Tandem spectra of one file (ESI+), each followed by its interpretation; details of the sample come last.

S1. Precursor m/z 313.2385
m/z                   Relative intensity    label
81.071                50                    C6H9+
83.086                44                    C6H11+
85.102                25                    C6H13+
90.977                46
95.086                78                    C7H11+
97.102                42                    C7H13+
109.102               61                    C8H13+
123.117               38                    C9H15+
147.117               24                    C11H15+
164.922               26
217.196               28                    C16H25+ loss of C2H8O4
235.207               21                    C16H27O+ loss of C2H6O3
248.902               43
249.223               21                    C17H29O+ loss of CH2O2 + H2O
271.227               98
277.216               71
295.228               100                   C18H31O3+ loss of H2O
299.259               23
Ion formula C18H33O4+; adduct and structure open. Confidence 0.99. Elutes at 0.6 min. Collision energy 25.

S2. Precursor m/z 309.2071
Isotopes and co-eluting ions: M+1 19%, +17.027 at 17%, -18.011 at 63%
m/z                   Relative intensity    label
81.071                10                    C6H9+
90.978                39
95.087                14                    C7H11+
107.086               10                    C8H11+
109.102               22                    C8H13+
123.118               10                    C9H15+
151.112               14                    C10H15O+
165.092               18                    C10H13O2+
179.108               13                    C11H15O2+
193.123               22                    C12H17O2+
221.154               16
245.192               31                    C17H25O+ loss of CH2O2 + H2O
249.185               11
263.202               12                    C17H27O2+ loss of CH2O2
273.186               32
277.217               45
291.197               100                   C18H27O3+ loss of H2O
309.208               26                    C18H29O4+ (precursor)
Ion formula C18H29O4+; adduct and structure open. Confidence 0.98. Elutes at 0.6 min. Collision energy 25.

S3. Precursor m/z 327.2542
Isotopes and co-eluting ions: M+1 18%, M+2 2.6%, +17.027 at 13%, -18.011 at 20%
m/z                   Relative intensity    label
81.071                19                    C6H9+
83.086                17                    C6H11+
95.086                32                    C7H11+
97.102                17                    C7H13+
98.985                15
109.102               24                    C8H13+
111.117               13                    C8H15+
121.102               10                    C9H13+
123.117               19                    C9H15+
127.112               11                    C8H15O+
137.133               12
207.211               10
217.196               18                    C16H25+
225.222               11                    C15H29O+
235.206               14
271.228               31
295.227               18
327.254               100                   C19H35O4+ (precursor)
Ion formula C19H35O4+; adduct and structure open. Confidence 0.97. Elutes at 0.6 min. Collision energy 25.

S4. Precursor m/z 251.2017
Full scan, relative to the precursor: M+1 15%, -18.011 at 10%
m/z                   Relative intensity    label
81.071                26                    C6H9+
93.070                14                    C7H9+
95.087                25                    C7H11+
109.102               21                    C8H13+
119.086               11                    C9H11+
121.102               25                    C9H13+
123.117               10                    C9H15+
127.113               11                    C8H15O+
133.102               14                    C10H13+
135.081               10                    C9H11O+
135.117               18                    C10H15+
147.117               12
149.097               14                    C10H13O+
149.133               14                    C11H17+
173.134               11                    C13H17+ loss of C3H10O2
215.180               23
233.191               30                    C16H25O+ loss of H2O
251.202               100                   C16H27O2+ (precursor)
Ion formula C16H27O2+; adduct and structure open. Confidence 1.00. Elutes at 0.6 min. Collision energy 25.

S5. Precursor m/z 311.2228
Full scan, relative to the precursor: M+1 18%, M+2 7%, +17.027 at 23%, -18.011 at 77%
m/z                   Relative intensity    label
81.071                50                    C6H9+
83.087                22                    C6H11+
93.071                20                    C7H9+
95.087                47                    C7H11+
107.086               25                    C8H11+
109.102               38                    C8H13+
111.082               17                    C7H11O+
121.102               40                    C9H13+
123.118               21                    C9H15+
135.117               21                    C10H15+
141.128               27                    C9H17O+
164.922               54
247.207               38                    C17H27O+ loss of CH2O2 + H2O
257.189               22
275.202               100                   C18H27O2+ loss of 2 H2O
279.233               44
293.213               85                    C18H29O3+ loss of H2O
311.222               29                    C18H31O4+ (precursor)
Ion formula C18H31O4+; adduct and structure open. Confidence 1.00. Elutes at 0.7 min. Collision energy 25.

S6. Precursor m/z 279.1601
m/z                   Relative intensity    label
80.949                52
81.071                45                    C6H9+
90.977                10
93.070                13                    C7H9+
95.086                45                    C7H11+
107.086               15                    C8H11+
109.102               21                    C8H13+
121.102               27                    C9H13+
123.118               17                    C9H15+
135.117               18                    C10H15+
137.133               11                    C10H17+
141.128               12                    C9H17O+
149.024               100                   C8H5O3+
149.097               11                    C10H13O+
164.921               10
233.227               11
243.211               21
261.222               28
Ion C16H23O4+, likely [M+H]+ of C16H22O4; structure open. Confidence 1.00. Elutes at 0.7 min. Collision energy 25.
Ranked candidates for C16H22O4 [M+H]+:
Dibutyl phthalate, CCCCOC(=O)c1ccccc1C(=O)OCCCC: 0.16
Octyl hydrogen phthalate, CCCCCCCCOC(=O)c1ccccc1C(=O)O: 0.03
Diisobutyl phthalate, CC(C)COC(=O)c1ccccc1C(=O)OCC(C)C: 0.03
other: 0.78

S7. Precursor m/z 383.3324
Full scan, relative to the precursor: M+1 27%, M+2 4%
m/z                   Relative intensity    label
81.071                3                     C6H9+
95.086                1                     C7H11+
107.050               1                     C7H7O+
109.102               1                     C8H13+
135.117               1                     C10H15+
157.101               1
247.243               1                     C18H31+
341.271               1
365.322               1                     C27H41+ loss of H2O
383.332               100                   C27H43O+ (precursor)
Ion formula C27H43O+; adduct and structure open. Class: Steroids and steroid derivatives. Confidence 1.00. Elutes at 0.7 min. Collision energy 25.

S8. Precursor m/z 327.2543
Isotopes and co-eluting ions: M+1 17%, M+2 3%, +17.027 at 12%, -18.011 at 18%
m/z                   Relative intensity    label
81.071                24                    C6H9+
83.087                20                    C6H11+
89.061                11
95.087                33                    C7H11+
97.102                22                    C7H13+
98.985                13
109.102               25                    C8H13+
111.118               10                    C8H15+
113.097               9                     C7H13O+
121.102               10                    C9H13+
123.118               13                    C9H15+
151.149               9                     C11H19+
217.196               18                    C16H25+
225.221               14
235.207               11                    C16H27O+ loss of C3H8O3
271.228               27
295.228               16                    C18H31O3+ loss of CH4O
327.254               100                   C19H35O4+ (precursor)
Ion formula C19H35O4+; adduct and structure open. Confidence 0.97. Elutes at 0.8 min. Collision energy 25.

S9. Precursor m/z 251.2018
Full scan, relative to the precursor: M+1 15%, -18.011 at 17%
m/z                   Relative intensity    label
81.071                21                    C6H9+
93.071                14                    C7H9+
95.086                26                    C7H11+
97.066                12                    C6H9O+
98.985                10
107.086               12                    C8H11+
109.102               18                    C8H13+
113.097               13                    C7H13O+
121.102               28                    C9H13+
123.081               12                    C8H11O+
133.102               12                    C10H13+
135.081               10                    C9H11O+
135.117               16                    C10H15+
149.097               11                    C10H13O+
149.133               10                    C11H17+
215.181               29                    C16H23+ loss of 2 H2O
233.191               24                    C16H25O+ loss of H2O
251.202               100                   C16H27O2+ (precursor)
Ion formula C16H27O2+; adduct and structure open. Confidence 1.00. Elutes at 0.8 min. Collision energy 25.

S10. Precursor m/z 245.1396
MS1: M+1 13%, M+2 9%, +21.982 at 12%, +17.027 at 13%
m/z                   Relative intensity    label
83.086                27                    C6H11+
86.981                10
95.087                11                    C7H11+
97.102                49                    C7H13+
107.087               25                    C8H11+
111.045               14                    C6H7O2+
111.081               17                    C7H11O+
113.965               16
125.097               68                    C8H13O+
135.117               15                    C10H15+
143.107               13                    C8H15O2+
147.118               13                    C11H15+ loss of CH6O5
161.133               17
171.103               14                    C9H15O3+ loss of C3H6O2
175.096               13
189.113               100                   C9H17O4+ loss of C3H4O
230.013               14
245.139               98                    C12H21O5+ (precursor)
Ion formula C12H21O5+; adduct and structure open. Possibly formed in the source. Confidence 0.98. Elutes at 0.8 min. Collision energy 25.

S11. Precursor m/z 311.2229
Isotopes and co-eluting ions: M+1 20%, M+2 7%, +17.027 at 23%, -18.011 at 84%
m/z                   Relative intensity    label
81.071                33                    C6H9+
95.087                45                    C7H11+
109.102               40                    C8H13+
119.086               18                    C9H11+
121.102               26                    C9H13+
135.117               20                    C10H15+
137.097               19                    C9H13O+
137.133               17                    C10H17+
161.133               17                    C12H17+
164.921               49
229.197               17                    C17H25+ loss of CH6O4
247.206               27
257.191               18
261.222               21
275.201               88
279.233               46
293.213               100                   C18H29O3+ loss of H2O
311.223               23                    C18H31O4+ (precursor)
Ion formula C18H31O4+; adduct and structure open. Confidence 0.99. Elutes at 0.8 min. Collision energy 25.

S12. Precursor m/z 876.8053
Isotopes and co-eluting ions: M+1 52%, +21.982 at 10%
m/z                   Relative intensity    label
81.071                7                     C6H9+
83.086                6                     C6H11+
85.102                3
95.087                6                     C7H11+
97.102                5                     C7H13+
109.102               3
121.102               5                     C9H13+
135.117               3
185.159               4
265.253               10
502.081               4
575.499               3
577.521               100
579.536               3
602.525               4
603.538               54                    C39H71O4+
823.334               4
triacylglycerol; TG 52:2; C55H102O6; [M+NH4]+. Elutes at 0.8 min. Collision energy 25.

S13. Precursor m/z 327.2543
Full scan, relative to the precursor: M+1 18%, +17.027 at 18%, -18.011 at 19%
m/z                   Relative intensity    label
81.071                25                    C6H9+
83.087                15                    C6H11+
95.086                34                    C7H11+
97.102                24                    C7H13+
98.985                15
109.102               25                    C8H13+
111.118               14                    C8H15+
123.117               20                    C9H15+
135.117               10                    C10H15+
137.133               9                     C10H17+
207.213               13                    C15H27+
217.195               20
225.223               14                    C15H29O+
235.207               15                    C16H27O+ loss of C3H8O3
271.227               31
277.217               10
295.228               16
327.254               100                   C19H35O4+ (precursor)
Ion formula C19H35O4+; adduct and structure open. Confidence 0.97. Elutes at 0.9 min. Collision energy 25.

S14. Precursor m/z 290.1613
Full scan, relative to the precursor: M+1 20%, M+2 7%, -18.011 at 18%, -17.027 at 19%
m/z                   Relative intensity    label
80.949                2
85.029                21                    C4H5O2+
101.060               3                     C5H9O2+
111.045               15                    C6H7O2+
127.076               2                     C7H11O2+
129.056               13                    C6H9O3+
144.103               3                     C7H14NO2+
147.066               6                     C6H11O4+
147.078               2
167.108               2                     C10H15O2+
169.086               9
169.986               4
185.118               2
213.077               22                    C10H13O5+ loss of C3H11NO
227.128               2
231.087               14
274.874               1
290.160               100                   C13H24NO6+ (precursor)
acylcarnitine; CAR 6:1;O2; C13H23NO6; [M+H]+. Only the carbons, unsaturation and extra oxygens of the chain are known. Elutes at 0.9 min. Collision energy 25.

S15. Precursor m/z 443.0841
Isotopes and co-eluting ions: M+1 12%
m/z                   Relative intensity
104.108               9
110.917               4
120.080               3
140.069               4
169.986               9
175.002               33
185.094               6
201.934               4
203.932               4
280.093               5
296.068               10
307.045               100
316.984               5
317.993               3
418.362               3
Not annotated. Elutes at 1.0 min. Collision energy 25.

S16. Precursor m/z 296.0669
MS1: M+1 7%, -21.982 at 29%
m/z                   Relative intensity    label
86.097                12                    C5H12N+
104.108               100                   C5H14NO+ choline
169.986               2
193.132               7
236.993               50
278.220               3
296.067               63                    C8H20KNO6P+ (precursor)
[M+K]+ of C8H20NO6P: Glycero-3-phosphocholine, C[N+](C)(C)CCOP(=O)([O-])OCC(O)CO. Class: Glycerophospholipids. Confidence 0.95. Elutes at 1.0 min. Collision energy 25.
Ranked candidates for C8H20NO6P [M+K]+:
Glycero-3-phosphocholine, C[N+](C)(C)CCOP(=O)([O-])OCC(O)CO: 0.95
other: 0.05

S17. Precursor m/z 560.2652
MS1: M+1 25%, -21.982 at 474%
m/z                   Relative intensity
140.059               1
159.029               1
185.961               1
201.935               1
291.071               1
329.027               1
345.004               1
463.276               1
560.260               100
No annotation. Elutes at 1.0 min. Collision energy 25.

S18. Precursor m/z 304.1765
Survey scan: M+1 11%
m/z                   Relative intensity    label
76.042                1
76.046                1
85.029                14                    C4H5O2+
97.065                1                     C6H9O+
113.060               1                     C6H9O2+
115.076               1                     C6H11O2+
125.060               15                    C7H9O2+
143.071               12                    C7H11O3+
144.102               2                     C7H14NO2+
161.081               6                     C7H13O4+
172.060               2
199.097               1                     C10H15O4+
200.086               2
227.092               16
230.244               1
233.210               1
245.103               15                    C11H17O6+ loss of C3H9N
304.177               100                   C14H26NO6+ (precursor)
acylcarnitine; CAR 7:1;O2; C14H25NO6; [M+H]+. Elutes at 1.0 min. Collision energy 25.

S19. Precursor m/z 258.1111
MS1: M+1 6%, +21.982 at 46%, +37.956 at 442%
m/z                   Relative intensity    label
86.097                3
104.108               100                   C5H14NO+
125.000               5                     C2H6O4P+
126.067               3
140.069               8
141.073               7
184.074               6                     C5H15NO4P+ loss of C3H6O2
240.054               3
258.111               35                    C8H21NO6P+ (precursor)
Ion formula C8H21NO6P+; adduct and structure open. Confidence 1.00. Elutes at 1.1 min. Collision energy 25.

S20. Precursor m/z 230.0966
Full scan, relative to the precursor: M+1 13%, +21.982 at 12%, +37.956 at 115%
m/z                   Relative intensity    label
127.033               86                    C5H7N2S+
170.118               11                    C9H16NO2+ loss of N2S
177.165               3
186.107               100                   C8H16N3S+ loss of CO2
212.165               3
227.046               2
230.097               44                    C9H16N3O2S+ (precursor)
Ion formula C9H16N3O2S+; adduct and structure open. Confidence 0.97. Elutes at 1.1 min. Collision energy 25.

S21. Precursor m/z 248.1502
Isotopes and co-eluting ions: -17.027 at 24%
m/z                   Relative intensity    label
84.912                5
85.029                40                    C4H5O2+
87.045                2                     C4H7O2+
103.040               7                     C4H7O3+
104.108               4                     C5H14NO+
105.111               3
110.922               1
124.862               1
144.102               2                     C7H14NO2+
145.050               5                     C6H9O4+
171.066               1
189.077               17                    C8H13O5+ loss of C3H9N
204.122               1
227.091               4
248.150               100                   C11H22NO5+ (precursor)
CAR 4:0;O, C11H21NO5, [M+H]+; acylcarnitine by its class-specific fragments. Elutes at 1.1 min. Collision energy 25.

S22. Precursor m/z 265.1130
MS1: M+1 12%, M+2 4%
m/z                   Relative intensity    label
81.046                2
112.897               3
122.072               100                   C6H8N3+
144.048               27                    C6H10NOS+
265.112               4                     C12H17N4OS+ (precursor)
Ion formula C12H17N4OS+; adduct and structure open. Class: Diazines. Confidence 1.00. Elutes at 1.1 min. Collision energy 25.

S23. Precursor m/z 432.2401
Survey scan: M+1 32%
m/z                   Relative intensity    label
105.071               100                   C8H9+
119.086               4                     C9H11+
121.066               25                    C8H9O+
129.055               5                     C6H9O3+
147.066               7                     C6H11O4+
267.123               7
387.182               10
Ion formula C24H34NO6+; adduct and structure open. Confidence 1.00. Elutes at 1.1 min. Collision energy 25.

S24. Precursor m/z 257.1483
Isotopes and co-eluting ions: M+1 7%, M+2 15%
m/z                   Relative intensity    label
140.069               100                   C5H11NNaO2+
215.129               4
257.149               13                    C10H22N2NaO4+ (precursor)
Ion formula C10H22N2NaO4+; adduct and structure open. This ion alone may not settle the call. Confidence 0.93. Elutes at 1.1 min. Collision energy 25.

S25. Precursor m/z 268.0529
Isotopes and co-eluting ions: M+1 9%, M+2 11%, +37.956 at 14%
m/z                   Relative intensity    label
83.050                3
89.061                6
121.066               8                     C8H9O+
122.070               10
123.076               6
136.062               69
151.115               3
164.989               92                    C5H6KN2S+
180.175               4
180.984               55                    C5H6KN2OS+ loss of C4H9NO
187.217               4
194.015               7
208.032               16                    C7H11KN3S+ loss of C2H4O2
208.979               9                     C6H6KN2O2S+ loss of C3H9N
224.063               16                    C8H15KN3S+ loss of CO2
239.281               3
250.187               7
268.053               100                   C9H15KN3O2S+ (precursor)
Ion formula C9H15KN3O2S+; adduct and structure open. This ion alone may not settle the call. Confidence 0.95. Elutes at 1.1 min. Collision energy 25.

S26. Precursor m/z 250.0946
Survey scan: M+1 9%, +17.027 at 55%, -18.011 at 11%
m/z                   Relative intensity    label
136.062               100                   C5H6N5+
232.083               2
250.094               41                    C10H12N5O3+ (precursor)
Ion C10H12N5O3+, likely [M+H]+ of C10H11N5O3; structure open. Confidence 0.82. Elutes at 1.1 min. Collision energy 25.
Ranked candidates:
Adenosine, Nc1ncnc2c1ncn2C1OC(CO)C(O)C1O as [M+H-H2O]+: 0.17
Nc1ncnc2c1ncn2C1OC(CO)=CC1O as [M+H]+: 0.08
other: 0.75

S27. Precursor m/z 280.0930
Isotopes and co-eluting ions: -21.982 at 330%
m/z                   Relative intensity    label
81.071                2
86.097                7                     C5H12N+
95.086                4                     C7H11+
104.108               46                    C5H14NO+ choline
109.102               2
149.024               5
150.028               5
162.114               2
162.150               3
163.153               2
220.995               3
221.020               100                   C5H11NaO6P+ (*CCOP(=O)([O-])OCC(O)CO)
262.181               3
262.226               3
280.095               73                    C8H20NNaO6P+ (precursor)
[M+Na]+ of C8H20NO6P: Glycero-3-phosphocholine, C[N+](C)(C)CCOP(=O)([O-])OCC(O)CO. Class: Glycerophospholipids. Confidence 0.96. Elutes at 1.1 min. Collision energy 25.
Ranked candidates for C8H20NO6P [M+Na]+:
Glycero-3-phosphocholine, C[N+](C)(C)CCOP(=O)([O-])OCC(O)CO: 0.96
other: 0.04

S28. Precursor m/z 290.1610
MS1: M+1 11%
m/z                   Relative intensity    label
85.029                18                    C4H5O2+
101.060               3                     C5H9O2+
111.045               12                    C6H7O2+
127.076               1                     C7H11O2+
129.055               13                    C6H9O3+
144.102               2
147.066               7                     C6H11O4+
167.107               1
169.087               6                     C9H13O3+
213.077               20                    C10H13O5+ loss of C3H11NO
227.129               3                     C12H19O4+ loss of CH5NO2
228.233               5
230.961               2
231.088               16                    C10H15O6+ loss of C3H9N
255.122               1
267.060               1
273.135               1                     C13H21O6+ loss of NH3
290.161               100                   C13H24NO6+ (precursor)
acylcarnitine; CAR 6:1;O2; C13H23NO6; [M+H]+. Elutes at 1.1 min. Collision energy 25.

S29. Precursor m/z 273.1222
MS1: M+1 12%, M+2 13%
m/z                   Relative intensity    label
156.043               100                   C5H11KNO2+
Ion formula C10H22KN2O4+; adduct and structure open. This ion alone may not settle the call. Confidence 0.93. Elutes at 1.1 min. Collision energy 25.

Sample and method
Source: Mus musculus
Acquired on: Thermo Q Exactive Plus Orbitrap
Time: 16 weeks
Genotype: LBP overexpression knock-in (LBP KI/KI)
Method: positive mode, reversed phase C18
Material: liver
Treatment: normal diet
This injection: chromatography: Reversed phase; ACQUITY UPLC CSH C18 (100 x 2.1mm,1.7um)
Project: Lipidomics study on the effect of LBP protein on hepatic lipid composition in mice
